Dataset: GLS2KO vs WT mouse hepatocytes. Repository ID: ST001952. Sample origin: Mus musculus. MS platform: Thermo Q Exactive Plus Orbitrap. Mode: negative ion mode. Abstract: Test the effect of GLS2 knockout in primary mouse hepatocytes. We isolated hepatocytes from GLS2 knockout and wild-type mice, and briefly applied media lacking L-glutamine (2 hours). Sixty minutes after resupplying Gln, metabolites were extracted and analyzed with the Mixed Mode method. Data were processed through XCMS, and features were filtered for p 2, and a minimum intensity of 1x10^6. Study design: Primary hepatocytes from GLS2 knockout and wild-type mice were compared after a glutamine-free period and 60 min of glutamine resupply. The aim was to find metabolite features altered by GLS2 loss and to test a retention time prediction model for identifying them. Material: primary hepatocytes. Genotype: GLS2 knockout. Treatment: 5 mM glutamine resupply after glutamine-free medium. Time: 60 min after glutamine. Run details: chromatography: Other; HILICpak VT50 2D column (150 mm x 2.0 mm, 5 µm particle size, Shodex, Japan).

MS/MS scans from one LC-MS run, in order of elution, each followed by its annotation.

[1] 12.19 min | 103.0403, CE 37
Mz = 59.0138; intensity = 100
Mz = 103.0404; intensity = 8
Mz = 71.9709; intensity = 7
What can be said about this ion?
Ion formula C4H7O3-; adduct and structure open.
Peaks:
59.0138 C2H3O2-
103.0404 precursor

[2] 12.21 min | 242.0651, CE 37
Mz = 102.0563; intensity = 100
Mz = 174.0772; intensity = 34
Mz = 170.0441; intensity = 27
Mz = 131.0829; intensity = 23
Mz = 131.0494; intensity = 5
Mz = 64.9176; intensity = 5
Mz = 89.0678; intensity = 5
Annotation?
Ion C8H13NNaO6-, likely [M-H+HCOONa]- of C7H13NO4; structure open. Likely class: Carboxylic acids and derivatives. This ion alone may not settle the call.
Peaks:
102.0563 C4H8NO2-
170.0441 C5H9NNaO4-
174.0772 C7H12NO4-

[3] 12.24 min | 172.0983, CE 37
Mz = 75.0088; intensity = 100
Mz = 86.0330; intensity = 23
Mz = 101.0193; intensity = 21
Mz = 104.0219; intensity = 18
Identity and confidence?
Ion C8H14NO3-, likely [M-H]- of C8H15NO3; structure open.
Peaks:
75.0088 C2H3O3-

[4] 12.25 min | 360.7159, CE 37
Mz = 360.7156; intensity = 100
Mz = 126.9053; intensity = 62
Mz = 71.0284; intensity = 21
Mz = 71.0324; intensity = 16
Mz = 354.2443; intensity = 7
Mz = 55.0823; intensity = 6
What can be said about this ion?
Unknown.

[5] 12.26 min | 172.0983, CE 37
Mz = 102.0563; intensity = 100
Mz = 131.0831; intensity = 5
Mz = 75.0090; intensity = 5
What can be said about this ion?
Ion C8H14NO3-, likely [M-H]- of C8H15NO3; structure open. Likely class: Carboxylic acids and derivatives.
Peaks:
75.0090 C2H3O3-
102.0563 C4H8NO2-

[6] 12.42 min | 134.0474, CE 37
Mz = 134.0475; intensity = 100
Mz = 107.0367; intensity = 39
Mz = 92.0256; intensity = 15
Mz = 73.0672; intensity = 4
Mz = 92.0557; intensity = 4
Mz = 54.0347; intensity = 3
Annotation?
Ion formula C5H4N5-; adduct and structure open.
Peaks:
92.0256 C4H2N3-
107.0367 C4H3N4-
134.0475 precursor

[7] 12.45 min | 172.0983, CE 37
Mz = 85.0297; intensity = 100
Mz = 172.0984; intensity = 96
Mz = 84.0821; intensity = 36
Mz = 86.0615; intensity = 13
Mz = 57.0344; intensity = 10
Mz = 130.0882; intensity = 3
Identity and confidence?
Ion C8H14NO3-, likely [M-H]- of C8H15NO3; structure open.
Chance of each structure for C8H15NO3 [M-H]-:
CC(C)(C(=O)O)N1CCOCC1 0.33
other 0.67
Peaks:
57.0344 C3H5O-
84.0821 C5H10N-
85.0297 C4H5O2-
86.0615 C4H8NO-
172.0984 precursor

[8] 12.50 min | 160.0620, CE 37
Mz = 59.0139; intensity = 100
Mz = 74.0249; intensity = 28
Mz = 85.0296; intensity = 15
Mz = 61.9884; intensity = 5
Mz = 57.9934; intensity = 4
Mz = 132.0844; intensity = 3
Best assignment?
Ion formula C6H10NO4-; adduct and structure open.
Peaks:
57.9934 CNO2-
59.0139 C2H3O2-
74.0249 C2H4NO2-
85.0296 C4H5O2-

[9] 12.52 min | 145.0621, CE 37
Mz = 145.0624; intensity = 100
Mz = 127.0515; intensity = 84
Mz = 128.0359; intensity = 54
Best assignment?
Ion formula C5H9N2O3-; adduct and structure open.
Peaks:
127.0515 C5H7N2O2-
128.0359 C5H6NO3-
145.0624 precursor

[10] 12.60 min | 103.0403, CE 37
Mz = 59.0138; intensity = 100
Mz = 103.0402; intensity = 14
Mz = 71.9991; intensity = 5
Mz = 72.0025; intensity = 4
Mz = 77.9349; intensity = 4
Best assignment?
Ion formula C4H7O3-; adduct and structure open.
Peaks:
59.0138 C2H3O2-
103.0402 precursor

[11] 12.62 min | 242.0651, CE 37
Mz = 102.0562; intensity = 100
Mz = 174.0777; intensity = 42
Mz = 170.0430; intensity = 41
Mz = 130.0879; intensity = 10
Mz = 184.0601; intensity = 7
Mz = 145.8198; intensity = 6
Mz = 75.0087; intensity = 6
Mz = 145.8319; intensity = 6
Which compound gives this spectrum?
Ion C8H13NNaO6-, likely [M-H+HCOONa]- of C7H13NO4; structure open. Likely class: Carboxylic acids and derivatives. This ion alone may not settle the call.
Peaks:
75.0087 C2H3O3-
102.0562 C4H8NO2-
130.0879 C6H12NO2-
170.0430 C5H9NNaO4-
174.0777 C7H12NO4-
184.0601 C6H11NNaO4-

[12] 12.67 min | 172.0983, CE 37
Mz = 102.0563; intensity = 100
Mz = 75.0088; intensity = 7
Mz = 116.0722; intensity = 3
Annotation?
Ion C8H14NO3-, likely [M-H]- of C8H15NO3; structure open. Likely class: Carboxylic acids and derivatives.
Peaks:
75.0088 C2H3O3-
102.0563 C4H8NO2-

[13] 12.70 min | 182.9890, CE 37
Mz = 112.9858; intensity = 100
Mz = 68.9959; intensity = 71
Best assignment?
Ion formula C3HF6O2-; adduct and structure open. Likely class: Organooxygen compounds.
Peaks:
68.9959 CF3-
112.9858 C2F3O2-

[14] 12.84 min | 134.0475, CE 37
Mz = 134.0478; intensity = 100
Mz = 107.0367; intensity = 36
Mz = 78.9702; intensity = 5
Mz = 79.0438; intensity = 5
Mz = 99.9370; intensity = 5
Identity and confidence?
Ion C5H4N5-, likely [M-H]- of C5H5N5; structure open.
Chance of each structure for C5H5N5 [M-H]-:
Adenine, Nc1nc[nH]c2ncnc1-2 0.49
1H-Pyrazolo[3,4-d]pyrimidin-4-amine, Nc1ncnc2[nH]ncc12 0.04
other 0.47
Peaks:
107.0367 C4H3N4-
134.0478 precursor

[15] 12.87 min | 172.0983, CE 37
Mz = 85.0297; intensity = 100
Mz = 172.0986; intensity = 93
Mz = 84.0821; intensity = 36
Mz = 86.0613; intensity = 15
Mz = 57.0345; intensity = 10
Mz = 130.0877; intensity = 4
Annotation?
Ion C8H14NO3-, likely [M-H]- of C8H15NO3; structure open.
Chance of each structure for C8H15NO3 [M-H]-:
CC(C)(C(=O)O)N1CCOCC1 0.33
other 0.67
Peaks:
57.0345 C3H5O-
84.0821 C5H10N-
85.0297 C4H5O2-
86.0613 C4H8NO-
172.0986 precursor

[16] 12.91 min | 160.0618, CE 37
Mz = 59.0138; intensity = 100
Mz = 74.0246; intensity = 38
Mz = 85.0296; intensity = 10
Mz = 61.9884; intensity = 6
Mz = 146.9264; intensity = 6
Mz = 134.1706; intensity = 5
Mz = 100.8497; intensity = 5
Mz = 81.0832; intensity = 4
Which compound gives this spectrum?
Ion formula C6H10NO4-; adduct and structure open.
Peaks:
59.0138 C2H3O2-
74.0246 C2H4NO2-
85.0296 C4H5O2-

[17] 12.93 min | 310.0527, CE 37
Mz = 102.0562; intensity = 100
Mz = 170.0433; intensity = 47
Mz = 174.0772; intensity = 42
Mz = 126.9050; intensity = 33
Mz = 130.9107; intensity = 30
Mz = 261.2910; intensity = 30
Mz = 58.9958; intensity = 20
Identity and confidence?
Unknown.

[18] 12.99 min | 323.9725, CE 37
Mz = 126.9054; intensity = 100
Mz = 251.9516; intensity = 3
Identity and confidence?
No annotation.

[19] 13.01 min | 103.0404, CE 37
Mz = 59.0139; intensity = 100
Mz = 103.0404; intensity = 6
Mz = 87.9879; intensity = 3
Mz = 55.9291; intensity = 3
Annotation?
Ion formula C4H7O3-; adduct and structure open.
Peaks:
59.0139 C2H3O2-
103.0404 precursor

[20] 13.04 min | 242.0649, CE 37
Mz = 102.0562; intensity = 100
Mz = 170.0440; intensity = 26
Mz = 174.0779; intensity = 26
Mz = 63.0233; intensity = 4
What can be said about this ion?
Ion C8H13NNaO6-, likely [M-H+HCOONa]- of C7H13NO4; structure open. Likely class: Carboxylic acids and derivatives. This ion alone may not settle the call.
Peaks:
63.0233 C5H3-
102.0562 C4H8NO2-
170.0440 C5H9NNaO4-
174.0779 C7H12NO4-

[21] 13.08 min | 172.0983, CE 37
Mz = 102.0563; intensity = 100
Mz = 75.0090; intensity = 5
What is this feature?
Ion C8H14NO3-, likely [M-H]- of C8H15NO3; structure open. Likely class: Carboxylic acids and derivatives.
Peaks:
75.0090 C2H3O3-
102.0563 C4H8NO2-

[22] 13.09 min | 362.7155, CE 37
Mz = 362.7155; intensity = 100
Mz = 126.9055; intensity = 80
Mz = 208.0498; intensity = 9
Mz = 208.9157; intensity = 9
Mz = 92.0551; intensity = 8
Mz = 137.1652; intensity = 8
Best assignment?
Unknown.

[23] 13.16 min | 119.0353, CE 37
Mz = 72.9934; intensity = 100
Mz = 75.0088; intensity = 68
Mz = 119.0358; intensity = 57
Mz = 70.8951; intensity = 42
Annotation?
Ion formula C4H7O4-; adduct and structure open.
Peaks:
72.9934 C2HO3-
75.0088 C2H3O3-
119.0358 precursor

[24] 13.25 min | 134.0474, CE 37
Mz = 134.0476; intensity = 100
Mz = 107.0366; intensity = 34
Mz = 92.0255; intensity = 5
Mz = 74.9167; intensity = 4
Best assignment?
Ion C5H4N5-, likely [M-H]- of C5H5N5; structure open.
Chance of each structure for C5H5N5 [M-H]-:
Adenine, Nc1nc[nH]c2ncnc1-2 0.15
1H-Pyrazolo[3,4-d]pyrimidin-4-amine, Nc1ncnc2[nH]ncc12 0.05
other 0.80
Peaks:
92.0255 C4H2N3-
107.0366 C4H3N4-
134.0476 precursor

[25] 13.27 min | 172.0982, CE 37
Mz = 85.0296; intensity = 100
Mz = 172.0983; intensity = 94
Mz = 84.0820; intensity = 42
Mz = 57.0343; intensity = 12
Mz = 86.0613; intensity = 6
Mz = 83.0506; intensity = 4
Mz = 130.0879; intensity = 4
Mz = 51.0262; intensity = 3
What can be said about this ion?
Ion C8H14NO3-, likely [M-H]- of C8H15NO3; structure open.
Chance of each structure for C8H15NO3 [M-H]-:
CC(C)(C(=O)O)N1CCOCC1 0.33
other 0.67
Peaks:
57.0343 C3H5O-
83.0506 C5H7O-
84.0820 C5H10N-
85.0296 C4H5O2-
86.0613 C4H8NO-
172.0983 precursor

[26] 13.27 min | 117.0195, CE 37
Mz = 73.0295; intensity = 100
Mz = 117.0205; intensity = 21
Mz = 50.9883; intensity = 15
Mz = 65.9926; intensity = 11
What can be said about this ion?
Ion C4H5O4-, likely [M-H]- of C4H6O4; structure open.
Chance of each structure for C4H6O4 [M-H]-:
Succinic acid, O=C(O)CCC(=O)O 0.37
Methylmalonic acid, CC(C(=O)O)C(=O)O 0.05
other 0.58
Peaks:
73.0295 C3H5O2-
117.0205 precursor

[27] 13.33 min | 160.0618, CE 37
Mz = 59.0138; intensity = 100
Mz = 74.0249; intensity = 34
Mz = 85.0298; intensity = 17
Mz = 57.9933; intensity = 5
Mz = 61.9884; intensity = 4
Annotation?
Ion formula C6H10NO4-; adduct and structure open.
Peaks:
57.9933 CNO2-
59.0138 C2H3O2-
74.0249 C2H4NO2-
85.0298 C4H5O2-

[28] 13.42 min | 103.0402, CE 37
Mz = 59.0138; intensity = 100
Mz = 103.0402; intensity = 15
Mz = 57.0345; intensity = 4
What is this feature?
Ion formula C4H7O3-; adduct and structure open.
Peaks:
57.0345 C3H5O-
59.0138 C2H3O2-
103.0402 precursor

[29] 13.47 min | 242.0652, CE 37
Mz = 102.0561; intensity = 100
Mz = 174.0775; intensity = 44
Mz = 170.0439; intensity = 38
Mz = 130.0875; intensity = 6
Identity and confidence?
Ion C8H13NNaO6-, likely [M-H+HCOONa]- of C7H13NO4; structure open. Likely class: Carboxylic acids and derivatives. This ion alone may not settle the call.
Peaks:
102.0561 C4H8NO2-
130.0875 C6H12NO2-
170.0439 C5H9NNaO4-
174.0775 C7H12NO4-
